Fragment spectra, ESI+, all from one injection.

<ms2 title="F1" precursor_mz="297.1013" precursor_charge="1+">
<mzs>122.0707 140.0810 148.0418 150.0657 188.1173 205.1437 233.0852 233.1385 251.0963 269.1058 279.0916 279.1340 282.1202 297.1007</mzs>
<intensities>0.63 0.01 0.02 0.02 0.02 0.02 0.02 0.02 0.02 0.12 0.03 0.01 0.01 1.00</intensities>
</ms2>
Ion formula C12H17N4O3S+; adduct and structure open. Likely class: Diazines. (p = 0.98). Eluted at 1.0 min.
Assigned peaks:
m/z 122.0707 C6H8N3+
m/z 269.1058 C11H17N4O2S+ (loss of CO)
m/z 297.1007 C12H17N4O3S+ (precursor)

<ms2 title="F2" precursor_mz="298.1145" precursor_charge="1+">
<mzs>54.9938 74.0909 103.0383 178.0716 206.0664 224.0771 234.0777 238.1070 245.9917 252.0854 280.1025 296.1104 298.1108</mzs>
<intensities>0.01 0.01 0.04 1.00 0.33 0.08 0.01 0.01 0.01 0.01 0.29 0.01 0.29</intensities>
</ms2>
Ion formula C11H16N5O5+; adduct and structure open. (p = 1.00). Eluted at 1.2 min.
Assigned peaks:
m/z 103.0383 C4H7O3+
m/z 178.0716 C7H8N5O+
m/z 206.0664 C8H8N5O2+ (loss of C3H8O3)
m/z 224.0771 C8H10N5O3+ (loss of C3H6O2)
m/z 280.1025 C11H14N5O4+ (loss of H2O)
m/z 298.1108 C11H16N5O5+ (precursor)

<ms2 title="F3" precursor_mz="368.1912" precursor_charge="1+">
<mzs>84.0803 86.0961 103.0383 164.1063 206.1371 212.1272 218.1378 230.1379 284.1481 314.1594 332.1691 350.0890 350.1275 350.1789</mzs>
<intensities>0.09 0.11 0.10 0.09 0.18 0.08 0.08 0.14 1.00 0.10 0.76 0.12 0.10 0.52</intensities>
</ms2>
C15H30NO9+; most likely C15H29NO9 as [M+H]+. No structure assigned. (p = 0.82). Eluted at 1.2 min.
Assigned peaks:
m/z 84.0803 C5H10N+
m/z 86.0961 C5H12N+
m/z 103.0383 C4H7O3+
m/z 164.1063 C10H14NO+
m/z 206.1371 C9H20NO4+
m/z 218.1378 C10H20NO4+
m/z 230.1379 C11H20NO4+
m/z 284.1481 C14H22NO5+ (loss of CH8O4)
m/z 314.1594 C15H24NO6+ (loss of 3 H2O)
m/z 332.1691 C15H26NO7+ (loss of 2 H2O)
m/z 350.1789 C15H28NO8+ (loss of H2O)

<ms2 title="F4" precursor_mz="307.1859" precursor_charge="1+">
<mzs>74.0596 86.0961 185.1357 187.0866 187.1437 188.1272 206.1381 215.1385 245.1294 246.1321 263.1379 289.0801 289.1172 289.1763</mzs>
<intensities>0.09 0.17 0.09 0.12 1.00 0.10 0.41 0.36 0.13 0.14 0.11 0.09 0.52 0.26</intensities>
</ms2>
C13H27N2O6+; most likely C13H26N2O6 as [M+H]+. No structure assigned. Likely class: Carboxylic acids and derivatives. (p = 0.96). Eluted at 1.9 min.
Assigned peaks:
m/z 74.0596 C3H8NO+
m/z 86.0961 C5H12N+
m/z 187.1437 C9H19N2O2+
m/z 188.1272 C9H18NO3+
m/z 206.1381 C9H20NO4+
m/z 215.1385 C10H19N2O3+ (loss of C3H8O3)
m/z 246.1321 C11H20NO5+ (loss of C2H7NO)

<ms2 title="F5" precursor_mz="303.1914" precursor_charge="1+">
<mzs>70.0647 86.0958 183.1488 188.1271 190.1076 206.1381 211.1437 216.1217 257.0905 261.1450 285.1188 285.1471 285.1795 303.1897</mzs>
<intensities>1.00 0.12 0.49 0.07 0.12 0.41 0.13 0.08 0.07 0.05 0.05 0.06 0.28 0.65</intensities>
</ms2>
C14H27N2O5+; most likely C14H26N2O5 as [M+H]+. No structure assigned. Likely class: Carboxylic acids and derivatives. (p = 0.97). Eluted at 2.0 min.
Assigned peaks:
m/z 70.0647 C4H8N+
m/z 86.0958 C5H12N+
m/z 183.1488 C10H19N2O+
m/z 188.1271 C9H18NO3+
m/z 190.1076 C8H16NO4+
m/z 206.1381 C9H20NO4+ (loss of C5H7NO)
m/z 211.1437 C11H19N2O2+ (loss of C3H8O3)
m/z 216.1217 C10H18NO4+ (loss of C4H9NO)
m/z 285.1795 C14H25N2O4+ (loss of H2O)
m/z 303.1897 C14H27N2O5+ (precursor)
Possible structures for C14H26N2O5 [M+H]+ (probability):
CCC(C)C(NC(=O)C1CCCN1)C(=O)OCC(O)CO (in silico), p=0.16
other, p=0.84

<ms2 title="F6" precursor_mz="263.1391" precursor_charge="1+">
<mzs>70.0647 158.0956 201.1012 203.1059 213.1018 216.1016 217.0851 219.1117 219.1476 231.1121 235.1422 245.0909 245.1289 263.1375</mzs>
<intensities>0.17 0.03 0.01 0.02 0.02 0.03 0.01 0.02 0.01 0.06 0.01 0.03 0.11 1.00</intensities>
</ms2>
Ion formula C14H19N2O3+; adduct and structure open. (p = 0.99). Eluted at 2.4 min.
Assigned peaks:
m/z 70.0647 C4H8N+
m/z 158.0956 C11H12N+
m/z 201.1012 C12H13N2O+ (loss of C2H6O2)
m/z 203.1059 C13H15O2+ (loss of CH4N2O)
m/z 213.1018 C13H13N2O+ (loss of CH6O2)
m/z 216.1016 C13H14NO2+ (loss of CH5NO)
m/z 217.0851 C13H13O3+ (loss of CH6N2)
m/z 219.1117 C12H15N2O2+ (loss of C2H4O)
m/z 219.1476 C13H19N2O+ (loss of CO2)
m/z 231.1121 C13H15N2O2+ (loss of CH4O)
m/z 263.1375 C14H19N2O3+ (precursor)

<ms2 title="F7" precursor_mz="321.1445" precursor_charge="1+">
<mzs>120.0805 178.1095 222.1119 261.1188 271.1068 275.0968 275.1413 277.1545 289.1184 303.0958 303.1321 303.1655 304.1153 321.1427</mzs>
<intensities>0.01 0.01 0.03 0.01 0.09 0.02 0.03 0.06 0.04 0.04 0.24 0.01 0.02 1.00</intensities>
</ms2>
Ion formula C16H21N2O5+; adduct and structure open. (p = 1.00). Eluted at 2.9 min.
Assigned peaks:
m/z 120.0805 C8H10N+
m/z 222.1119 C12H16NO3+ (loss of C4H5NO2)
m/z 271.1068 C15H15N2O3+ (loss of CH6O2)
m/z 277.1545 C15H21N2O3+ (loss of CO2)
m/z 303.1321 C16H19N2O4+ (loss of H2O)
m/z 321.1427 C16H21N2O5+ (precursor)

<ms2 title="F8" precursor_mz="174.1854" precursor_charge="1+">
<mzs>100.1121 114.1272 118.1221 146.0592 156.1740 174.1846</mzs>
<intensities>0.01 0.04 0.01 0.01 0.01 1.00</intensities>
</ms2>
C10H24NO+; most likely C10H23NO as [M+H]+. No structure assigned. Likely class: Organonitrogen compounds. (p = 0.86). Eluted at 2.9 min.
Assigned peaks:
m/z 100.1121 C6H14N+ (loss of C4H10O)
m/z 114.1272 C7H16N+ (loss of C3H8O)
m/z 118.1221 C6H16NO+ (loss of C4H8)
m/z 156.1740 C10H22N+ (loss of H2O)
m/z 174.1846 C10H24NO+ (precursor)
Possible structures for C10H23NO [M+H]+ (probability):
2-(dibutylamino)ethanol, CCCCN(CCO)CCCC, p=0.44
other, p=0.56

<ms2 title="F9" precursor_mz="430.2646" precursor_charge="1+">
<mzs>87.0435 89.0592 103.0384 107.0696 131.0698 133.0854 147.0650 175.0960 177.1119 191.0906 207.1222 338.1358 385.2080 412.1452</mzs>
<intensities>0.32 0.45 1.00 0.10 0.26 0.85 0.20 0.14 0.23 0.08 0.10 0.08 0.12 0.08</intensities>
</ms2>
C18H40NO10+; most likely C18H36O10 as [M+NH4]+. No structure assigned. (p = 0.91). Eluted at 3.3 min.
Assigned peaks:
m/z 87.0435 C4H7O2+
m/z 89.0592 C4H9O2+
m/z 103.0384 C4H7O3+
m/z 107.0696 C4H11O3+
m/z 131.0698 C6H11O3+
m/z 133.0854 C6H13O3+
m/z 147.0650 C6H11O4+
m/z 175.0960 C8H15O4+
m/z 177.1119 C8H17O4+
m/z 191.0906 C8H15O5+
m/z 207.1222 C9H19O5+
Possible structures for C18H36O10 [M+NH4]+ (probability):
CCOC(=O)COCCOCCOCCOCCOCCOCCOCCO, p=0.35
COC(=O)CCOCCOCCOCCOCCOCCOCCOCCO, p=0.13
other, p=0.52

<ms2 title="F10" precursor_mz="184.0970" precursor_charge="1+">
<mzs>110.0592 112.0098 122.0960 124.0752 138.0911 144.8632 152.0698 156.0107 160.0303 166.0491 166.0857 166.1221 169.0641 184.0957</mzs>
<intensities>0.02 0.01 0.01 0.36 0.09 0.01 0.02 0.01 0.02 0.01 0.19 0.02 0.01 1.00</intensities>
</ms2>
C9H14NO3+; most likely C9H13NO3 as [M+H]+. No structure assigned. (p = 0.89). Eluted at 3.5 min.
Assigned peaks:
m/z 110.0592 C6H8NO+ (loss of C3H6O2)
m/z 124.0752 C7H10NO+ (loss of C2H4O2)
m/z 138.0911 C8H12NO+ (loss of CH2O2)
m/z 152.0698 C8H10NO2+ (loss of CH4O)
m/z 166.0857 C9H12NO2+ (loss of H2O)
m/z 184.0957 C9H14NO3+ (precursor)
Possible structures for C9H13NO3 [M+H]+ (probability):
CC1(C)OC(=O)C2C(=O)NCCC21, p=0.07
O=C(O)CC12CCCN1C(=O)CC2 (in silico), p=0.04
other, p=0.89

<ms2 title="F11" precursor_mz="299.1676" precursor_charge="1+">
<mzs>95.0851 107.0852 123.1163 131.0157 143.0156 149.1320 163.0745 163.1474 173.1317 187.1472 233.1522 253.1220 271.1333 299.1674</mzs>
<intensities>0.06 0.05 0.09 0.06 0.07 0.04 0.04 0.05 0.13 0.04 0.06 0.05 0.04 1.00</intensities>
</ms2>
Best ion formula, uncertain: C16H27O3S+. (p = 0.75). Eluted at 3.8 min.
Assigned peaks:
m/z 95.0851 C7H11+
m/z 107.0852 C8H11+
m/z 123.1163 C9H15+
m/z 131.0157 C5H7O2S+
m/z 143.0156 C6H7O2S+
m/z 149.1320 C11H17+
m/z 163.0745 C10H11O2+
m/z 163.1474 C12H19+
m/z 173.1317 C13H17+
m/z 187.1472 C14H19+
m/z 233.1522 C15H21O2+ (loss of CH6OS)
m/z 299.1674 C16H27O3S+ (precursor)

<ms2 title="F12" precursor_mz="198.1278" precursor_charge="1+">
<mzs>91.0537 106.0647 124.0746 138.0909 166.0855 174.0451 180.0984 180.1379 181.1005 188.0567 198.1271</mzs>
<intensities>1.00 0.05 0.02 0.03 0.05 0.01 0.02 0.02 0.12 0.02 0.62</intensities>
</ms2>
Ion formula C14H16N+; adduct and structure open. Likely class: Benzene and substituted derivatives. (p = 1.00). Eluted at 3.9 min.
Assigned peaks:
m/z 91.0537 C7H7+
m/z 106.0647 C7H8N+ (loss of C7H8)
m/z 181.1005 C14H13+ (loss of NH3)
m/z 198.1271 C14H16N+ (precursor)

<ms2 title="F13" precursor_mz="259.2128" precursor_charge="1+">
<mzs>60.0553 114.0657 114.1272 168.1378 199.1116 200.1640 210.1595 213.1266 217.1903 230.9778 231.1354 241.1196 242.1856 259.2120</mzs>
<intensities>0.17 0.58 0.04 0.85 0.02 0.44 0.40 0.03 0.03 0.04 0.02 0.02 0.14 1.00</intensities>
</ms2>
C12H27N4O2+; most likely C12H26N4O2 as [M+H]+. No structure assigned. Likely class: Carboxylic acids and derivatives. (p = 0.80). Eluted at 4.4 min.
Assigned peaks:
m/z 114.0657 C4H8N3O+
m/z 114.1272 C7H16N+
m/z 168.1378 C10H18NO+ (loss of C2H9N3O)
m/z 200.1640 C11H22NO2+ (loss of CH5N3)
m/z 210.1595 C11H20N3O+ (loss of CH7NO)
m/z 242.1856 C12H24N3O2+ (loss of NH3)
m/z 259.2120 C12H27N4O2+ (precursor)

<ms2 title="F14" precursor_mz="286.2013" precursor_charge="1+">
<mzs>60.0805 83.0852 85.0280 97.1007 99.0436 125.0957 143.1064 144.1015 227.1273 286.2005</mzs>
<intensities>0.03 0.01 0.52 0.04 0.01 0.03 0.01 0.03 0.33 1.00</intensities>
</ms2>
Ion formula C15H28NO4+; adduct and structure open. Likely class: Fatty Acyls. (p = 1.00). Eluted at 4.7 min.
Assigned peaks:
m/z 60.0805 C3H10N+
m/z 85.0280 C4H5O2+
m/z 97.1007 C7H13+
m/z 125.0957 C8H13O+
m/z 144.1015 C7H14NO2+
m/z 227.1273 C12H19O4+ (loss of C3H9N)
m/z 286.2005 C15H28NO4+ (precursor)

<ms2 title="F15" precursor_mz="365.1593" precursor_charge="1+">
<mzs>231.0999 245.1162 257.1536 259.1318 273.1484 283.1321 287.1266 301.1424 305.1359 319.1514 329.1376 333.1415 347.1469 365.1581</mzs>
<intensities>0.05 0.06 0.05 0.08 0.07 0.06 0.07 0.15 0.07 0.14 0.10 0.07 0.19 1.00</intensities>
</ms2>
C19H25O7+; most likely C19H24O7 as [M+H]+. No structure assigned. (p = 0.94). Eluted at 4.8 min.
Assigned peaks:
m/z 231.0999 C14H15O3+
m/z 245.1162 C15H17O3+
m/z 257.1536 C17H21O2+
m/z 259.1318 C16H19O3+
m/z 273.1484 C17H21O3+ (loss of C2H4O4)
m/z 283.1321 C18H19O3+ (loss of CH6O4)
m/z 287.1266 C17H19O4+ (loss of C2H6O3)
m/z 301.1424 C18H21O4+ (loss of CH2O2 + H2O)
m/z 329.1376 C19H21O5+ (loss of 2 H2O)
m/z 347.1469 C19H23O6+ (loss of H2O)
m/z 365.1581 C19H25O7+ (precursor)

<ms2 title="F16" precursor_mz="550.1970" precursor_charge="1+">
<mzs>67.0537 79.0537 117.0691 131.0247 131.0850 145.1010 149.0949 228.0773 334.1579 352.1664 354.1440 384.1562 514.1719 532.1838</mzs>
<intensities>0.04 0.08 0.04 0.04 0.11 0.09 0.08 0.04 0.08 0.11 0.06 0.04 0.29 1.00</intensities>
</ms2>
Formula only (level 4): C25H24FN9O5, [M+H]+. Eluted at 4.9 min.
Assigned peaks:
m/z 79.0537 C6H7+
m/z 117.0691 C9H9+
m/z 131.0247 C4H4FN2O2+
m/z 131.0850 C10H11+
m/z 228.0773 C9H11FN3O3+
m/z 514.1719 C25H21FN9O3+ (loss of 2 H2O)
m/z 532.1838 C25H23FN9O4+ (loss of H2O)

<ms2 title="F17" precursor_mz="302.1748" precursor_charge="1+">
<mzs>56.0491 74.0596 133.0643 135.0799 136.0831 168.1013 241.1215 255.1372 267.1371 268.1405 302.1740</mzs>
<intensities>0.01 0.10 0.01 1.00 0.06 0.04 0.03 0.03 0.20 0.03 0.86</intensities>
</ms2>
Ion formula C18H24NO3+; adduct and structure open. Likely class: Benzene and substituted derivatives. (p = 1.00). Eluted at 5.0 min.
Assigned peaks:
m/z 74.0596 C3H8NO+
m/z 135.0799 C9H11O+
m/z 168.1013 C9H14NO2+
m/z 267.1371 C18H19O2+ (loss of H2O + NH3)
m/z 302.1740 C18H24NO3+ (precursor)

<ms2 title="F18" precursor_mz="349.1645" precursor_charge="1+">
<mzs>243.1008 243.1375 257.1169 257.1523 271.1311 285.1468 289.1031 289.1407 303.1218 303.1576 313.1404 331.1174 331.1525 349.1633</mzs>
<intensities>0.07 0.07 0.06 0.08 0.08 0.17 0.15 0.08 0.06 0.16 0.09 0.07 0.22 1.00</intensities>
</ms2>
C19H25O6+; most likely C19H24O6 as [M+H]+. No structure assigned. (p = 0.94). Eluted at 5.1 min.
Assigned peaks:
m/z 243.1008 C15H15O3+
m/z 243.1375 C16H19O2+
m/z 257.1169 C16H17O3+ (loss of C3H8O3)
m/z 257.1523 C17H21O2+ (loss of C2H4O4)
m/z 271.1311 C17H19O3+ (loss of C2H6O3)
m/z 285.1468 C18H21O3+ (loss of CH2O2 + H2O)
m/z 303.1218 C17H19O5+ (loss of C2H6O)
m/z 303.1576 C18H23O4+ (loss of CH2O2)
m/z 331.1525 C19H23O5+ (loss of H2O)
m/z 349.1633 C19H25O6+ (precursor)

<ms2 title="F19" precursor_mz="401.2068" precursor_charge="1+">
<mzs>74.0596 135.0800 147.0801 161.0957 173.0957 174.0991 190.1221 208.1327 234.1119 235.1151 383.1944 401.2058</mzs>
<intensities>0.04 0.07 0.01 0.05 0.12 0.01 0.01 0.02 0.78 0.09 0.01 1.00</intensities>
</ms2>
C22H29N2O5+; most likely C22H28N2O5 as [M+H]+. No structure assigned. (p = 0.87). Eluted at 5.2 min.
Assigned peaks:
m/z 74.0596 C3H8NO+
m/z 135.0800 C9H11O+
m/z 161.0957 C11H13O+
m/z 173.0957 C12H13O+
m/z 234.1119 C13H16NO3+
m/z 401.2058 C22H29N2O5+ (precursor)
Possible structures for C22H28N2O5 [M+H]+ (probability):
CC(Cc1ccc(OCC2CNC(=O)O2)cc1)NCC(O)COc1ccccc1 (in silico), p=0.20
other, p=0.80

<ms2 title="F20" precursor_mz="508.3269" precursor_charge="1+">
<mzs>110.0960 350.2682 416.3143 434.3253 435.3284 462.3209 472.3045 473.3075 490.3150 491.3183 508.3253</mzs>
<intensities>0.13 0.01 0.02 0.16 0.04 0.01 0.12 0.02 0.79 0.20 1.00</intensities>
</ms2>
Ion formula C28H46NO7+; adduct and structure open. (p = 0.99). Eluted at 5.4 min.
Assigned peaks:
m/z 110.0960 C7H12N+
m/z 434.3253 C26H44NO4+ (loss of C2H2O3)
m/z 472.3045 C28H42NO5+ (loss of 2 H2O)
m/z 490.3150 C28H44NO6+ (loss of H2O)
m/z 508.3253 C28H46NO7+ (precursor)

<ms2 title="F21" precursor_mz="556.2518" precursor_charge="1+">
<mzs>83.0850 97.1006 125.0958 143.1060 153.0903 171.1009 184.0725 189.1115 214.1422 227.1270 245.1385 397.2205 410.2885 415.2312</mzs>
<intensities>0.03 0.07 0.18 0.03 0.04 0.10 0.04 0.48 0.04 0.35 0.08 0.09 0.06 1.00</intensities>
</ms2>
Ion formula C23H43NO12P+; adduct and structure open. Likely class: Glycerophospholipids. (p = 0.99). Eluted at 5.4 min.
Assigned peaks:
m/z 97.1006 C7H13+
m/z 125.0958 C8H13O+
m/z 171.1009 C9H15O3+
m/z 184.0725 C5H15NO4P+
m/z 189.1115 C9H17O4+
m/z 214.1422 C11H20NO3+
m/z 227.1270 C12H19O4+
m/z 397.2205 C21H33O7+
m/z 415.2312 C21H35O8+

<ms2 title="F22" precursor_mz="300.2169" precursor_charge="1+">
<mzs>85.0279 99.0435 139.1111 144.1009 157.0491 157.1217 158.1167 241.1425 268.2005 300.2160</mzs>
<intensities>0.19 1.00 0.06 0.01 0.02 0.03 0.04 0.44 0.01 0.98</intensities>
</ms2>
Ion formula C16H30NO4+; adduct and structure open. Likely class: Fatty Acyls. (p = 1.00). Eluted at 5.5 min.
Assigned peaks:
m/z 85.0279 C4H5O2+
m/z 99.0435 C5H7O2+
m/z 139.1111 C9H15O+
m/z 241.1425 C13H21O4+ (loss of C3H9N)
m/z 300.2160 C16H30NO4+ (precursor)

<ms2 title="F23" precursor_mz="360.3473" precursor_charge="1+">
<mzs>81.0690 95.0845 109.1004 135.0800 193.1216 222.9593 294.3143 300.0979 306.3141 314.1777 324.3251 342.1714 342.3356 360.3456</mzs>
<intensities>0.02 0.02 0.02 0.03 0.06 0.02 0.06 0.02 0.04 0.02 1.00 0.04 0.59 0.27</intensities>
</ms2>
C21H46NO3+; most likely C21H45NO3 as [M+H]+. No structure assigned. (p = 0.97). Eluted at 5.5 min.
Assigned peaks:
m/z 294.3143 C20H40N+ (loss of CH6O3)
m/z 306.3141 C21H40N+ (loss of 3 H2O)
m/z 324.3251 C21H42NO+ (loss of 2 H2O)
m/z 342.3356 C21H44NO2+ (loss of H2O)
m/z 360.3456 C21H46NO3+ (precursor)

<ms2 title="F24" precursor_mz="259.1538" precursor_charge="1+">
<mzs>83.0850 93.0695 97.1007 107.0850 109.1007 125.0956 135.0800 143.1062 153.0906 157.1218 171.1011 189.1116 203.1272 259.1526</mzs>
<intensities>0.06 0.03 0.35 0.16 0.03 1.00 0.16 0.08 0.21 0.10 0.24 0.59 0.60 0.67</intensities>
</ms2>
Ion formula C13H23O5+; adduct and structure open. (p = 1.00). Eluted at 5.6 min.
Assigned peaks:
m/z 83.0850 C6H11+
m/z 97.1007 C7H13+
m/z 107.0850 C8H11+
m/z 125.0956 C8H13O+
m/z 135.0800 C9H11O+
m/z 143.1062 C8H15O2+
m/z 153.0906 C9H13O2+
m/z 157.1218 C9H17O2+
m/z 171.1011 C9H15O3+ (loss of C4H8O2)
m/z 189.1116 C9H17O4+ (loss of C4H6O)
m/z 203.1272 C10H19O4+ (loss of C3H4O)
m/z 259.1526 C13H23O5+ (precursor)

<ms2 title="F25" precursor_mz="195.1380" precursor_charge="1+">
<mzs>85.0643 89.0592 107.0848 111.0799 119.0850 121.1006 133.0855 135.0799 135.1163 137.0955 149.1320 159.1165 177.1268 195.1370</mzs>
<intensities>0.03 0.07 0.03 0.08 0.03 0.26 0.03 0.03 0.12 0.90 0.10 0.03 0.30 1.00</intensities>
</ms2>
Ion formula C12H19O2+; adduct and structure open. (p = 1.00). Eluted at 6.0 min.
Assigned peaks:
m/z 111.0799 C7H11O+ (loss of C5H8O)
m/z 121.1006 C9H13+ (loss of C3H6O2)
m/z 135.1163 C10H15+ (loss of C2H4O2)
m/z 137.0955 C9H13O+ (loss of C3H6O)
m/z 149.1320 C11H17+ (loss of CH2O2)
m/z 177.1268 C12H17O+ (loss of H2O)
m/z 195.1370 C12H19O2+ (precursor)

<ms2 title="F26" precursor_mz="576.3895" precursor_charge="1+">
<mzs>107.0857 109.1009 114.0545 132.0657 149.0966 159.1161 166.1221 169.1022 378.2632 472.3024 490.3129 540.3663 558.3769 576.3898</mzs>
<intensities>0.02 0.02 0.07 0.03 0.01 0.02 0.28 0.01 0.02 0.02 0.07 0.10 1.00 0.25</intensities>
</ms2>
Best ion formula, uncertain: C33H54NO7+. (p = 0.76). Eluted at 6.0 min.
Assigned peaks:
m/z 114.0545 C5H8NO2+
m/z 166.1221 C10H16NO+
m/z 490.3129 C28H44NO6+ (loss of C5H10O)
m/z 540.3663 C33H50NO5+ (loss of 2 H2O)
m/z 558.3769 C33H52NO6+ (loss of H2O)
m/z 576.3898 C33H54NO7+ (precursor)

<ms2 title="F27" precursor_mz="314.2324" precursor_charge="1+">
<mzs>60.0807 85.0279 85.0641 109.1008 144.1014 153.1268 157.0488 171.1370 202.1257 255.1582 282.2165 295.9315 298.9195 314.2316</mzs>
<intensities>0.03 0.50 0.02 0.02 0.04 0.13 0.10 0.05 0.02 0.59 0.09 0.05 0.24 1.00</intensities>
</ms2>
[M+H]+ of CAR 10:1, C17H31NO4 (rule-based lipid annotation). Eluted at 6.1 min.
Assigned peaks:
m/z 60.0807 C3H10N+
m/z 85.0279 C4H5O2+
m/z 144.1014 C7H14NO2+
m/z 153.1268 C10H17O+
m/z 157.0488 C7H9O4+
m/z 171.1370 C10H19O2+
m/z 255.1582 C14H23O4+ (loss of C3H9N)
m/z 314.2316 C17H32NO4+ (precursor)

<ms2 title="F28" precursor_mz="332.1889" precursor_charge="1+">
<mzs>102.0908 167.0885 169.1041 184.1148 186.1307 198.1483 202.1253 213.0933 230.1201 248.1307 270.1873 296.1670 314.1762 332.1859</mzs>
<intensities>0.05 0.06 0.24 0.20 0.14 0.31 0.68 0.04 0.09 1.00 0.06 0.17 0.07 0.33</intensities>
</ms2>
C16H30NO4S+; most likely C16H29NO4S as [M+H]+. No structure assigned. (p = 0.91). Eluted at 6.1 min.
Assigned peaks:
m/z 102.0908 C5H12NO+
m/z 167.0885 C10H15S+
m/z 169.1041 C10H17S+
m/z 184.1148 C10H18NS+
m/z 186.1307 C10H20NS+
m/z 198.1483 C11H20NO2+
m/z 202.1253 C10H20NOS+
m/z 213.0933 C11H17O2S+
m/z 230.1201 C11H20NO2S+
m/z 248.1307 C11H22NO3S+ (loss of C5H8O)
m/z 270.1873 C15H28NOS+ (loss of CH2O3)
m/z 296.1670 C16H26NO2S+ (loss of 2 H2O)
m/z 314.1762 C16H28NO3S+ (loss of H2O)
m/z 332.1859 C16H30NO4S+ (precursor)

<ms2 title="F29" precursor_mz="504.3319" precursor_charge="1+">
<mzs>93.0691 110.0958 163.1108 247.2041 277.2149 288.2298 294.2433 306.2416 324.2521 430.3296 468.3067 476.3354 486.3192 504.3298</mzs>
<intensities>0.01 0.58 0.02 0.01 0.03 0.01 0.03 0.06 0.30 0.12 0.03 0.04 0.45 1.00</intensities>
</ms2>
Ion formula C29H46NO6+; adduct and structure open. (p = 0.99). Eluted at 6.2 min.
Assigned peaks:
m/z 110.0958 C7H12N+
m/z 277.2149 C18H29O2+
m/z 306.2416 C19H32NO2+
m/z 324.2521 C19H34NO3+
m/z 430.3296 C27H44NO3+ (loss of C2H2O3)
m/z 476.3354 C28H46NO5+ (loss of CO)
m/z 486.3192 C29H44NO5+ (loss of H2O)
m/z 504.3298 C29H46NO6+ (precursor)

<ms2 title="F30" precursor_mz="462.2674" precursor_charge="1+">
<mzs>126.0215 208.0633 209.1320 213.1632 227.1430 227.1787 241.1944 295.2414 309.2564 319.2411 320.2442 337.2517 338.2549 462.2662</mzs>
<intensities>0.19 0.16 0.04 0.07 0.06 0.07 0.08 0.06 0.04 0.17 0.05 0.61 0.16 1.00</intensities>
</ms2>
Level 3: related to the [M+H-2H2O]+ ion of Taurodeoxycholic acid, CC(CCC(=O)NCCS(=O)(=O)O)C1CCC2C3CCC4CC(O)CCC4(C)C3CC(O)C12C, with -H2 (-2.0157 Da). (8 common, 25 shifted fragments) That gives C26H40NO4S+. The link is tentative. Eluted at 6.2 min.
Assigned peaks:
m/z 126.0215 C2H8NO3S+
m/z 208.0633 C7H14NO4S+
m/z 209.1320 C16H17+
m/z 213.1632 C16H21+
m/z 227.1430 C16H19O+
m/z 227.1787 C17H23+
m/z 241.1944 C18H25+
m/z 319.2411 C24H31+
m/z 337.2517 C24H33O+
m/z 462.2662 C26H40NO4S+ (precursor)

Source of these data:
Source given for the study: environmental samples
Instrument: LTQ Orbitrap Elite
Setting: surf zone
Method: LC-MS/MS positive mode, LTQ Orbitrap Elite
Material: seawater or river water
Latitude and longitude as deposited: 32.87 N, 117.26 W
Extract: PPL solid-phase extraction
Dataset: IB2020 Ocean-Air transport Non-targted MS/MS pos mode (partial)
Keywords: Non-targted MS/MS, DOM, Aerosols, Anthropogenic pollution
